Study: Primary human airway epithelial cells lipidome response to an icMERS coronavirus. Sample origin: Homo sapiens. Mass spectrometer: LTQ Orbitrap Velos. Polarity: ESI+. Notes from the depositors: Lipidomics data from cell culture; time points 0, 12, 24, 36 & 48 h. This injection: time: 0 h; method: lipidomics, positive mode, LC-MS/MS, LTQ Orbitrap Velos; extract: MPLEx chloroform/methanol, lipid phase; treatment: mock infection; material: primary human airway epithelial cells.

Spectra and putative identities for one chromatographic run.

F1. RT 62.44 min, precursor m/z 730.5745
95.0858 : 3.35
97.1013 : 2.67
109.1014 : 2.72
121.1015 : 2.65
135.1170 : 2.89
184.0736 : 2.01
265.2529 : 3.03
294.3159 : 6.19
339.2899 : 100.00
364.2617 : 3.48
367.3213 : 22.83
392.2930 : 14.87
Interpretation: Main product ions: 367.3213 C23H43O3+, 339.2899 C21H39O3+. Composition C41H81NO7P+; not identified further. Likely class: Glycerophospholipids. Estimated probability 0.99.

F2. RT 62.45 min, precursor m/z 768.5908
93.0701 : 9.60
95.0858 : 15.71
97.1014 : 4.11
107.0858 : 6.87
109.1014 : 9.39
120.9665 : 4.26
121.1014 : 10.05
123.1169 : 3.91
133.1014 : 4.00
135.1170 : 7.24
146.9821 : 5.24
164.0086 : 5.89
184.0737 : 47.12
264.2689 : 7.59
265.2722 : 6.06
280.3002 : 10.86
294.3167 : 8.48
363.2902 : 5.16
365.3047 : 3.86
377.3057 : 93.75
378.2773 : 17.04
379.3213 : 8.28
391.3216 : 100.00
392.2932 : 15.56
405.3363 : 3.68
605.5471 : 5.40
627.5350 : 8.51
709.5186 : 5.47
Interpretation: Composition C44H83NO7P+; not identified further. Likely class: Glycerophospholipids. Estimated probability 0.98.

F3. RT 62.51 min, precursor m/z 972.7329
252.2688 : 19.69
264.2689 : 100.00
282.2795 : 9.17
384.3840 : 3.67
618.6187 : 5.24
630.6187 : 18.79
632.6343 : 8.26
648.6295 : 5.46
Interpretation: Peaks explained: 630.6187 C42H80NO2+, 282.2795 C18H36NO+, 264.2689 C18H34N+, 252.2688 C17H34N+. C54H102NO13+; most likely C54H101NO13 as [M+H]+. No structure assigned. Likely class: Sphingolipids. Estimated probability 0.99.

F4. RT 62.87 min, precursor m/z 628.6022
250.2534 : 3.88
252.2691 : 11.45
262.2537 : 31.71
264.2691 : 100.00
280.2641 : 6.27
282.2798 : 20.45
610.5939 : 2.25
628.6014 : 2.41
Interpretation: Fragment formulas: 282.2798 C18H36NO+, 264.2691 C18H34N+, 262.2537 C18H32N+. Composition C42H78NO2+; not identified further. Likely class: Sphingolipids. Estimated probability 0.99.

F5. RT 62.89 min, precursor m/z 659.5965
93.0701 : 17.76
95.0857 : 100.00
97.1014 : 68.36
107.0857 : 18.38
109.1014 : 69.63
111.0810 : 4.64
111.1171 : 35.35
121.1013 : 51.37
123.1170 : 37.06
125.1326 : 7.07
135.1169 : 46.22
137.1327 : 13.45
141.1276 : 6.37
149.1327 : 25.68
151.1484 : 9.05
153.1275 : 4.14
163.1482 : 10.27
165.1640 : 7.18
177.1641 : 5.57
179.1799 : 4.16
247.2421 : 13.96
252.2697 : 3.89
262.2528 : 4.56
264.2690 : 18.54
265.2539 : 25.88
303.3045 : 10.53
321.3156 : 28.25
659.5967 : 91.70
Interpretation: Fragment formulas: 109.1014 C8H13+, 95.0857 C7H11+. Tentative composition C43H79O4+.

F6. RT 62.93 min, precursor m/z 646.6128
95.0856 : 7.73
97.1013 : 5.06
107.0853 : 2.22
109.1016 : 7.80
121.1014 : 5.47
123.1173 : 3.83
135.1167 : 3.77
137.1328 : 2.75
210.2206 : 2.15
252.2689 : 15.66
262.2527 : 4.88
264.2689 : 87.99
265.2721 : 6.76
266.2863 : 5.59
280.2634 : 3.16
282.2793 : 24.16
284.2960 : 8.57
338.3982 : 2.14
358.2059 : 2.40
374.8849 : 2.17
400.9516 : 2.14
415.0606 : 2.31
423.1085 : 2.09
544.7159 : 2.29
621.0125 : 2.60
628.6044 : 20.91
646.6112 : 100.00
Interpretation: Assigned ions: 282.2793 C18H36NO+, 264.2689 C18H34N+. Head-group and chain ions give ceramide: Cer 18:1;O2/24:2, C42H79NO3, [M+H]+.

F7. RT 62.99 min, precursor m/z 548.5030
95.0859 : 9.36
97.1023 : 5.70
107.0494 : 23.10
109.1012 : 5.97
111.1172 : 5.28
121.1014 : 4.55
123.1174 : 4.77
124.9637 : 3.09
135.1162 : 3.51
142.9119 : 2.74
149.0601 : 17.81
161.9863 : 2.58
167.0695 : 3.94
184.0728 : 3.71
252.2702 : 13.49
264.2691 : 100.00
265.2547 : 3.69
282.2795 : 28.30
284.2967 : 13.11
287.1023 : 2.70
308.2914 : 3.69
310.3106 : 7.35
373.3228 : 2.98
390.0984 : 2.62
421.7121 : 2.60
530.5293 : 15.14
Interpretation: Main product ions: 282.2795 C18H36NO+, 264.2691 C18H34N+, 107.0494 C7H7O+. [M+H]+ of Cer 18:1;O2/17:2, C35H65NO3 (rule-based lipid annotation). Double-bond positions are not determined.

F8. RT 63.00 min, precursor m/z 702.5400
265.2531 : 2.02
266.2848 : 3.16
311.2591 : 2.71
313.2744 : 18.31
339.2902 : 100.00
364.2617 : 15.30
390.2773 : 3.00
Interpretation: Assigned ions: 364.2617 C18H39NO4P+, 339.2902 C21H39O3+, 313.2744 C19H37O3+. C39H77NO7P+; most likely C39H76NO7P as [M+H]+. No structure assigned. Likely class: Glycerophospholipids. Estimated probability 0.98.

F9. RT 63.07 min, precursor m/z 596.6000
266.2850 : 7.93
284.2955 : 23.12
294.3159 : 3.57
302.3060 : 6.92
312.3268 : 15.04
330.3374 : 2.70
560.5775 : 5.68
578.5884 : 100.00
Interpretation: The precursor loses H2O (water) to 578.5884. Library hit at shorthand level: Cer 38:0;O2 | C38H77NO3 | [M+H]+. (ceramide)

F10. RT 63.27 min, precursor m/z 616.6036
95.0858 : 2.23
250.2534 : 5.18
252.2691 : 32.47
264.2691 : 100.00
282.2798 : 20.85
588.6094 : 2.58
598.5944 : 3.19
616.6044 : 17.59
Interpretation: Fragments: 282.2798 C18H36NO+, 264.2691 C18H34N+, 252.2691 C17H34N+, 250.2534 C17H32N+. Composition C41H78NO2+; not identified further. Likely class: Sphingolipids. Estimated probability 0.99.

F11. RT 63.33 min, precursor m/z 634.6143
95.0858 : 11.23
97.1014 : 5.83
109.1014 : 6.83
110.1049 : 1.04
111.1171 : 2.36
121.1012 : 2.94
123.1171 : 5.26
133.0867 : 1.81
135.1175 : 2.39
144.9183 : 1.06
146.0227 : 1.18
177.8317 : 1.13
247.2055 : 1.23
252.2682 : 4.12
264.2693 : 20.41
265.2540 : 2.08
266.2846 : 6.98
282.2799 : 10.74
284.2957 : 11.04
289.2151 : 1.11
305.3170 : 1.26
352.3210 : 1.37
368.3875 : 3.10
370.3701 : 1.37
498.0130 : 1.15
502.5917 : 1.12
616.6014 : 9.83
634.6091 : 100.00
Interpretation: Fragment formulas: 264.2693 C18H34N+, 95.0858 C7H11+. Level 3: Cer 18:1;O2/23:1 | C41H79NO3 | [M+H]+. Double-bond positions are not determined.

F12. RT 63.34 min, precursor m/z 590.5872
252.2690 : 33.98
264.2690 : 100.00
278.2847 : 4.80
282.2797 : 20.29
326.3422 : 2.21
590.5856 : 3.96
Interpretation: Level 3: Cer 18:1;O2/21:0 | C39H77NO3 | [M+H-H2O]+. Double-bond positions are not determined.

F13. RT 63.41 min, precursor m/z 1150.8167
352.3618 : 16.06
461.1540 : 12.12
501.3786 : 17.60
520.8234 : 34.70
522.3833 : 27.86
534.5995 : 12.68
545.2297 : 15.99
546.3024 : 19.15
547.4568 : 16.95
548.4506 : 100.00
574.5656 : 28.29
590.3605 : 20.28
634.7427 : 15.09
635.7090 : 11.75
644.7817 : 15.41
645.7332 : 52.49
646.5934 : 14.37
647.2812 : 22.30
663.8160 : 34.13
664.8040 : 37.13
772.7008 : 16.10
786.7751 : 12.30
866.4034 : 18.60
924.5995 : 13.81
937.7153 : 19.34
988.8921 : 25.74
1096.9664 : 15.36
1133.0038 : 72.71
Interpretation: Unknown.

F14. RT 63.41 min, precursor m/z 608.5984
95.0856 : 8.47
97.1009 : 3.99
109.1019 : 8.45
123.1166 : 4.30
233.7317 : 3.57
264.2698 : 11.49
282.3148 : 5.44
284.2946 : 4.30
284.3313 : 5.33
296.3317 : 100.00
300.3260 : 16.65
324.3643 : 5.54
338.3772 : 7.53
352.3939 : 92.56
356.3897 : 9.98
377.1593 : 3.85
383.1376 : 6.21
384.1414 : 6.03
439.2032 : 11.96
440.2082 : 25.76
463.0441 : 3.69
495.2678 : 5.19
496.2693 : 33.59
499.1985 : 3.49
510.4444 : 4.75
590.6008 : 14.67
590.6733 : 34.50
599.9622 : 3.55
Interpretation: Peaks explained: 356.3897 C23H50NO+, 352.3939 C24H50N+, 300.3260 C19H42NO+, 296.3317 C20H42N+, 264.2698 C18H34N+, 95.0856 C7H11+. Composition C39H78NO3+; not identified further. Estimated probability 0.97.

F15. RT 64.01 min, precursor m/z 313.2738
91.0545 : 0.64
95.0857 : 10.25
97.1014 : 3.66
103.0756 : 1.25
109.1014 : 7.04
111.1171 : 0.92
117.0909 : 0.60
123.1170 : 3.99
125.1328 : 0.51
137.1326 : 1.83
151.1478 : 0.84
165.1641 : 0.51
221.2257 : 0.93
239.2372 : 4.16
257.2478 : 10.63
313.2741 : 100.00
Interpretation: Peaks explained: 257.2478 C16H33O2+, 95.0857 C7H11+. Composition C19H37O3+; not identified further. Likely class: Glycerolipids. Estimated probability 1.00.

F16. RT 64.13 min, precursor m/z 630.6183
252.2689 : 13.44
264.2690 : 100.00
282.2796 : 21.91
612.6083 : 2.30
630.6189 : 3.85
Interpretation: Assigned ions: 282.2796 C18H36NO+, 264.2690 C18H34N+. ceramide; Cer 18:1;O2/24:1; C42H81NO3; [M+H-H2O]+.

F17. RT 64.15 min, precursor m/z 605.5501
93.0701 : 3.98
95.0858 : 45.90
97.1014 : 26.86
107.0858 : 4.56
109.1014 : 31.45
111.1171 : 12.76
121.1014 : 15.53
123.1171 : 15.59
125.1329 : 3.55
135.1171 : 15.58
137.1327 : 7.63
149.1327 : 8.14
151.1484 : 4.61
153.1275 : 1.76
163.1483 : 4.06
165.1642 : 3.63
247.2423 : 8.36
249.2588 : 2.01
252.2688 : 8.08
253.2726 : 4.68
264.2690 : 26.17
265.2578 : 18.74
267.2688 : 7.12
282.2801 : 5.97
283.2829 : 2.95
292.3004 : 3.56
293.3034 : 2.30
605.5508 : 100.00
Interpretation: Main product ions: 109.1014 C8H13+, 97.1014 C7H13+, 95.0858 C7H11+. C39H73O4+; most likely C39H74O5 as [M+H-H2O]+. No structure assigned. Likely class: Glycerolipids. Estimated probability 0.93.

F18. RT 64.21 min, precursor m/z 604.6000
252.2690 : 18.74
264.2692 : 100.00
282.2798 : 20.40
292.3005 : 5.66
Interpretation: Peaks explained: 292.3005 C20H38N+, 282.2798 C18H36NO+, 264.2692 C18H34N+, 252.2690 C17H34N+. Head-group and chain ions give ceramide: Cer 18:1;O2/22:0, C40H79NO3, [M+H-H2O]+. Double-bond positions are not determined.

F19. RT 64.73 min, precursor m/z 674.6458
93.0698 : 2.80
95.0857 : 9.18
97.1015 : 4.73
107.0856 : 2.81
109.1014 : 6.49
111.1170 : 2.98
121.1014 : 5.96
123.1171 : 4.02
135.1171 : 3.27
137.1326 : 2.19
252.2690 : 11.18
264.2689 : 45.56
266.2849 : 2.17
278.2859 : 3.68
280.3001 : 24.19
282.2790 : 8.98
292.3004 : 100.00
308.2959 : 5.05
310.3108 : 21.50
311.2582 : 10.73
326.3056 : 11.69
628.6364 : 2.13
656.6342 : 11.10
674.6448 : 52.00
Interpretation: Main product ions: 292.3004 C20H38N+, 264.2689 C18H34N+. Fragments are those of a ceramide. Mass fits Cer 44:3;O2, C44H83NO3, as [M+H]+. Sum composition; the individual chains are not resolved.

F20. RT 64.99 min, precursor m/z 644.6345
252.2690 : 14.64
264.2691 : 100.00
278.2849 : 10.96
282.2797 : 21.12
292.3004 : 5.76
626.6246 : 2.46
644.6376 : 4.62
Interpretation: Main product ions: 282.2797 C18H36NO+, 264.2691 C18H34N+, 252.2690 C17H34N+. Composition C43H82NO2+; not identified further. Likely class: Sphingolipids. Estimated probability 0.99.
